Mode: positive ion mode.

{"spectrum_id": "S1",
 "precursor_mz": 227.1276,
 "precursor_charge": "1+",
 "peaks": [[55.0547,158,"C4H7+"],[67.0545,165,"C5H7+"],[83.0854,97,"C6H11+"],[97.1011,375,"C7H13+"],[107.0855,172,"C8H11+"],[109.1012,86,"C8H13+"],[125.0960,601,"C8H13O+"],[135.0805,95,"C9H11O+ (loss of C3H8O3)"],[189.1119,299,"C9H17O4+ (loss of C3H2)"],[227.1276,1000,"C12H19O4+ (precursor)"]]}
Interpretation: Composition C12H19O4+; not identified further. (p = 1.00). RT 357 s.

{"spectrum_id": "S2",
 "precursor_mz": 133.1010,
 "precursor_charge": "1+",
 "peaks": [[79.0544,49,"C6H7+ (loss of C4H6)"],[91.0542,338,"C7H7+ (loss of C3H6)"],[92.0573,31],[105.0698,983,"C8H9+ (loss of C2H4)"],[127.8940,30],[131.0854,49],[133.1010,1000,"C10H13+ (precursor)"]]}
Interpretation: Composition C10H13+; not identified further. (p = 1.00). RT 358 s.

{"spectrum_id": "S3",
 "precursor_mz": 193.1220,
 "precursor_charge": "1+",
 "peaks": [[58.0655,55],[81.0335,25,"C5H5O+"],[95.0853,15,"C7H11+ (loss of C5H6O2)"],[105.0697,24,"C8H9+ (loss of C4H8O2)"],[107.0854,26,"C8H11+ (loss of C4H6O2)"],[119.0852,22,"C9H11+ (loss of C3H6O2)"],[123.0438,71,"C7H7O2+ (loss of C5H10)"],[133.1010,34,"C10H13+ (loss of C2H4O2)"],[135.0440,187,"C8H7O2+ (loss of C4H10)"],[193.1221,1000,"C12H17O2+ (precursor)"]]}
Interpretation: Composition C12H17O2+; not identified further. (p = 0.99). RT 369 s.

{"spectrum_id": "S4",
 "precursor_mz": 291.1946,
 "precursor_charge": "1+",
 "peaks": [[67.0546,253,"C5H7+"],[93.0698,181,"C7H9+"],[107.0855,250,"C8H11+"],[109.1012,241,"C8H13+"],[135.0802,133,"C9H11O+"],[151.1116,211,"C10H15O+"],[165.0909,1000,"C10H13O2+"],[171.1016,127,"C9H15O3+"],[245.1896,226,"C17H25O+ (loss of CH2O2)"],[291.1946,502,"C18H27O3+ (precursor)"]]}
Interpretation: Composition C18H27O3+; not identified further. (p = 0.98). RT 373 s.

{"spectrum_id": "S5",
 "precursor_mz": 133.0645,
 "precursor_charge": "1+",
 "peaks": [[53.0391,34],[79.0544,253,"C6H7+ (loss of C3H2O)"],[91.0542,132,"C7H7+ (loss of C2H2O)"],[103.0542,80,"C8H7+ (loss of CH2O)"],[105.0698,868,"C8H9+ (loss of CO)"],[106.0733,47],[123.0804,212],[131.0858,28],[133.0648,1000,"C9H9O+ (precursor)"]]}
Interpretation: Composition C9H9O+; not identified further. (p = 1.00). RT 379 s.

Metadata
Organism: Homo sapiens
MS platform: Q Exactive
Study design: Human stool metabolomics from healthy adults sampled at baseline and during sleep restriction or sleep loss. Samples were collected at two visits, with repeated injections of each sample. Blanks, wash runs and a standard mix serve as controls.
Sample metadata: extract: ethanol-water (9:1); material: stool; treatment: sleep restriction/sleep loss; method: C18 reverse phase, positive mode, Q Exactive; time: visit 1
Title: ONR Primary - Stool
Accession: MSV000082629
